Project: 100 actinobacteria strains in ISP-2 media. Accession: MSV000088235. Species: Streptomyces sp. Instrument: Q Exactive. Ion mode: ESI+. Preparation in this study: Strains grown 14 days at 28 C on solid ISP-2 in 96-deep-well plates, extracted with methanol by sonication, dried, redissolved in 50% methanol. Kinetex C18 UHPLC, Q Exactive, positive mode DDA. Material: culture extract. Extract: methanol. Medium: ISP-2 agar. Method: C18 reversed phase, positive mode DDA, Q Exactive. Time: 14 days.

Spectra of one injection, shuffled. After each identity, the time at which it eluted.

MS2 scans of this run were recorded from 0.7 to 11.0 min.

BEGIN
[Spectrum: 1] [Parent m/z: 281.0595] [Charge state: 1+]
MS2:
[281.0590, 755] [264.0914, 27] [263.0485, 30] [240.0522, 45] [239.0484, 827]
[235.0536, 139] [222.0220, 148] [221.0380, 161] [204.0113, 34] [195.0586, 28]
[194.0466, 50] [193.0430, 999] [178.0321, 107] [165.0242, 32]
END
C12H13N2O4S+; most likely C12H12N2O4S as [M+H]+. No structure assigned. tR 2.1 min.
Structure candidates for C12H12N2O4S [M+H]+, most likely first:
CC(=O)NC(Cc1cc(O)c2ncsc2c1)C(=O)O (in silico), p=0.16
CC(=O)NC(Cc1ccc(O)c2ncsc12)C(=O)O (in silico), p=0.03
something else, p=0.81
Fragment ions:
178.0321 = C9H8NOS+
193.0430 = C9H9N2OS+
221.0380 = C10H9N2O2S+
222.0220 = C10H8NO3S+
235.0536 = C11H11N2O2S+
239.0484 = C10H11N2O3S+
281.0590 = C12H13N2O4S+ precursor

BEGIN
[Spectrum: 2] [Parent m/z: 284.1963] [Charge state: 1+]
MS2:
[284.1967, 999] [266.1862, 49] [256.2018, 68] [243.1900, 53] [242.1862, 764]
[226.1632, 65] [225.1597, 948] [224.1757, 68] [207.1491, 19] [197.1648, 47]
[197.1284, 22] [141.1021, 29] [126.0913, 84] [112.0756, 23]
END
C14H26N3O3+; most likely C14H25N3O3 as [M+H]+. No structure assigned. tR 2.2 min.
Structure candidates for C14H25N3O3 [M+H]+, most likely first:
CC(=O)NCCCCC1NC(=O)C(CC(C)C)NC1=O (in silico), p=0.13
something else, p=0.87
Fragment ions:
126.0913 = C7H12NO+
197.1648 = C11H21N2O+
224.1757 = C12H22N3O+
225.1597 = C12H21N2O2+
242.1862 = C12H24N3O2+
256.2018 = C13H26N3O2+
266.1862 = C14H24N3O2+
284.1967 = C14H26N3O3+ precursor

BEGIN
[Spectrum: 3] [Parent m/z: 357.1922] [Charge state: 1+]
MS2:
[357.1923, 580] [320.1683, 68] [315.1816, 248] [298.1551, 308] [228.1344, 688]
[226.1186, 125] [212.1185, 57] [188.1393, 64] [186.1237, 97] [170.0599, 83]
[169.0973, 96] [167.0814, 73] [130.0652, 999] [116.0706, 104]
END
C19H25N4O3+; most likely C19H24N4O3 as [M+H]+. No structure assigned. tR 2.4 min.
Structure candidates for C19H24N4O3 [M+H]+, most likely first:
CC(=O)NCCCCC1NC(=O)C(Cc2c[nH]c3ccccc23)NC1=O (in silico), p=0.16
something else, p=0.84
Fragment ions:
116.0706 = C5H10NO2+
130.0652 = C9H8N+
167.0814 = C8H11N2O2+
169.0973 = C8H13N2O2+
170.0599 = C11H8NO+
186.1237 = C8H16N3O2+
188.1393 = C8H18N3O2+
212.1185 = C13H14N3+
226.1186 = C10H16N3O3+
228.1344 = C10H18N3O3+
298.1551 = C17H20N3O2+
315.1816 = C17H23N4O2+
357.1923 = C19H25N4O3+ precursor

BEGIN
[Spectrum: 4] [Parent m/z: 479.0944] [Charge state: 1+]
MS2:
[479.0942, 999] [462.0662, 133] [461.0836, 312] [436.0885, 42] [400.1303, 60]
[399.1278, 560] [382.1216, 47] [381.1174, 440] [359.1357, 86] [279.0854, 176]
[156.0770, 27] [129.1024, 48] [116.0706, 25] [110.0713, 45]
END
C17H21N4NaO9P+; most likely C17H21N4O9P as [M+Na]+. No structure assigned. Likely class: Pteridines and derivatives. tR 2.0 min.
Structure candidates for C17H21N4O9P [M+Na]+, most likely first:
flavin mononucleotide, Cc1cc2nc3c(O)nc(=O)nc-3n(CC(O)C(O)C(O)COP(=O)(O)O)c2cc1C, p=0.21
Cc1ccc2c(nc3c(=O)[nH]c(=O)nc-3n2CC(O)C(O)C(O)COP(=O)(O)O)c1C, p=0.03
something else, p=0.76
Fragment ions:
110.0713 = C5H8N3+
116.0706 = C5H10NO2+
129.1024 = C6H13N2O+
156.0770 = C6H10N3O2+
381.1174 = C17H18N4NaO5+
399.1278 = C17H20N4NaO6+
436.0885 = C16H20N3NaO8P+
461.0836 = C17H19N4NaO8P+
462.0662 = C17H18N3NaO9P+
479.0942 = C17H21N4NaO9P+ precursor

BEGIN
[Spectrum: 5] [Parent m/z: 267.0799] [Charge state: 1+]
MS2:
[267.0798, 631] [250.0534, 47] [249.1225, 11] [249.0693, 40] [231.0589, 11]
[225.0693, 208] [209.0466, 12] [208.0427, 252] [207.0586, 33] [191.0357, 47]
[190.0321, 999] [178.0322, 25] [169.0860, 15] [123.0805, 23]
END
C12H15N2O3S+; most likely C12H14N2O3S as [M+H]+. No structure assigned. tR 2.2 min.
Fragment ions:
190.0321 = C10H8NOS+
208.0427 = C10H10NO2S+
225.0693 = C10H13N2O2S+
250.0534 = C12H12NO3S+
267.0798 = C12H15N2O3S+ precursor

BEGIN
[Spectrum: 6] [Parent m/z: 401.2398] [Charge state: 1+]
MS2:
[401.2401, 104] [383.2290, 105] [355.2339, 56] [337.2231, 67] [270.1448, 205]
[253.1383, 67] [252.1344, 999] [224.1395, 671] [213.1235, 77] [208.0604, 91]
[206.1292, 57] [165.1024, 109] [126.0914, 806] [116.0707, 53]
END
C18H33N4O6+; most likely C18H32N4O6 as [M+H]+. No structure assigned. tR 2.2 min.
Fragment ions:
116.0707 = C5H10NO2+
126.0914 = C7H12NO+
165.1024 = C9H13N2O+
206.1292 = C11H16N3O+
208.0604 = C10H10NO4+
213.1235 = C10H17N2O3+
224.1395 = C11H18N3O2+
252.1344 = C12H18N3O3+
270.1448 = C12H20N3O4+
337.2231 = C17H29N4O3+
355.2339 = C17H31N4O4+
383.2290 = C18H31N4O5+
401.2401 = C18H33N4O6+ precursor

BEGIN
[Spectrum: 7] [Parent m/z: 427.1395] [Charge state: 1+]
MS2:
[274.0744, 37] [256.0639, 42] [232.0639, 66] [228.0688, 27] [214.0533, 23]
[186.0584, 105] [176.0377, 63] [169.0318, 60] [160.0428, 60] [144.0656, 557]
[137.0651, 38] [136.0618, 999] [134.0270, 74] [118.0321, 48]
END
C16H23N6O6S+; most likely C16H22N6O6S as [M+H]+. No structure assigned. tR 0.7 min.
Structure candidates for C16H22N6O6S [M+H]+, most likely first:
CC(=O)NC(CCSCC1OC(n2cnc3c(N)ncnc32)C(O)C1O)C(=O)O (in silico), p=0.21
something else, p=0.79
Fragment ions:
118.0321 = C4H8NOS+
134.0270 = C4H8NO2S+
136.0618 = C5H6N5+
144.0656 = C6H10NO3+
160.0428 = C6H10NO2S+
169.0318 = C8H9O2S+
176.0377 = C6H10NO3S+
186.0584 = C8H12NO2S+
256.0639 = C11H14NO4S+

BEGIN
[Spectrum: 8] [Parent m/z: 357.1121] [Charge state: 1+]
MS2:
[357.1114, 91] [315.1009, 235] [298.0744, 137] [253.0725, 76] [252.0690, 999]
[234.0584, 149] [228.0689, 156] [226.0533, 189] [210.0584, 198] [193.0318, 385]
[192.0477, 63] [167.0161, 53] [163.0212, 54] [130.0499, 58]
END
C15H21N2O6S+; most likely C15H20N2O6S as [M+H]+. No structure assigned. tR 2.0 min.
Fragment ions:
130.0499 = C5H8NO3+
163.0212 = C9H7OS+
167.0161 = C8H7O2S+
192.0477 = C10H10NOS+
193.0318 = C10H9O2S+
210.0584 = C10H12NO2S+
226.0533 = C10H12NO3S+
228.0689 = C10H14NO3S+
234.0584 = C12H12NO2S+
252.0690 = C12H14NO3S+
298.0744 = C13H16NO5S+
315.1009 = C13H19N2O5S+
357.1114 = C15H21N2O6S+ precursor

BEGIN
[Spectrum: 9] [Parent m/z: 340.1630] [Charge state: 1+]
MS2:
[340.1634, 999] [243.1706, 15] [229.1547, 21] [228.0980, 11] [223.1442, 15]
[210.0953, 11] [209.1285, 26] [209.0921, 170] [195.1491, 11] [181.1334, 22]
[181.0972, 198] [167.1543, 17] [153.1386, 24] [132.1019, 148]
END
C17H23N3NaO3+; most likely C17H23N3O3 as [M+Na]+. No structure assigned. This ion alone may not settle the call. tR 2.4 min.
Fragment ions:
132.1019 = C6H14NO2+
153.1386 = C9H17N2+
167.1543 = C10H19N2+
181.0972 = C9H13N2O2+
181.1334 = C10H17N2O+
195.1491 = C11H19N2O+
209.0921 = C10H13N2O3+
209.1285 = C11H17N2O2+
223.1442 = C12H19N2O2+
229.1547 = C11H21N2O3+
340.1634 = C17H23N3NaO3+ precursor

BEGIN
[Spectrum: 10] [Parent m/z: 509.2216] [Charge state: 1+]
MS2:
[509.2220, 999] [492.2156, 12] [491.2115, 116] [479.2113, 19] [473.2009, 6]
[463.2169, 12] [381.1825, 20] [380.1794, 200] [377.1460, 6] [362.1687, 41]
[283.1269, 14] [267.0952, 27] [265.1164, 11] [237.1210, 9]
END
C21H34N4NaO9+; most likely C21H34N4O9 as [M+Na]+. No structure assigned. tR 2.3 min.
Fragment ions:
237.1210 = C10H18N2NaO3+
265.1164 = C11H18N2NaO4+
267.0952 = C10H16N2NaO5+
283.1269 = C11H20N2NaO5+
362.1687 = C16H25N3NaO5+
380.1794 = C16H27N3NaO6+
463.2169 = C20H32N4NaO7+
479.2113 = C20H32N4NaO8+
491.2115 = C21H32N4NaO8+
509.2220 = C21H34N4NaO9+ precursor

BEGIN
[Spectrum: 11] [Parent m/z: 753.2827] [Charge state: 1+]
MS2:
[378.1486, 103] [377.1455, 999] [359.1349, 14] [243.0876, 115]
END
The ion is C34H41N8O12+. Likely class: Pteridines and derivatives. tR 2.3 min.

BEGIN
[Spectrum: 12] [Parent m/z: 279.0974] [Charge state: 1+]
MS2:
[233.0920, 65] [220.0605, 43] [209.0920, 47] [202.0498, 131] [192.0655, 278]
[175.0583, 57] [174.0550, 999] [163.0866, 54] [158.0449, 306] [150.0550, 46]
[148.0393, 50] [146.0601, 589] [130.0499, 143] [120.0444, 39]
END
C13H15N2O5+; most likely C13H14N2O5 as [M+H]+. No structure assigned. tR 2.2 min.
Structure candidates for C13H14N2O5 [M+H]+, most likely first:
2-acetamido-4-(2-formamidophenyl)-4-oxobutanoic acid, CC(=O)NC(CC(=O)c1ccccc1NC=O)C(=O)O (in silico), p=0.15
CC(=O)C(=O)NC(CC(=O)c1ccccc1N)C(=O)O, p=0.05
something else, p=0.80
Fragment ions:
130.0499 = C5H8NO3+
146.0601 = C9H8NO+
148.0393 = C8H6NO2+
150.0550 = C8H8NO2+
158.0449 = C6H8NO4+
163.0866 = C9H11N2O+
174.0550 = C10H8NO2+
192.0655 = C10H10NO3+
202.0498 = C11H8NO3+
209.0920 = C10H13N2O3+
220.0605 = C11H10NO4+
233.0920 = C12H13N2O3+
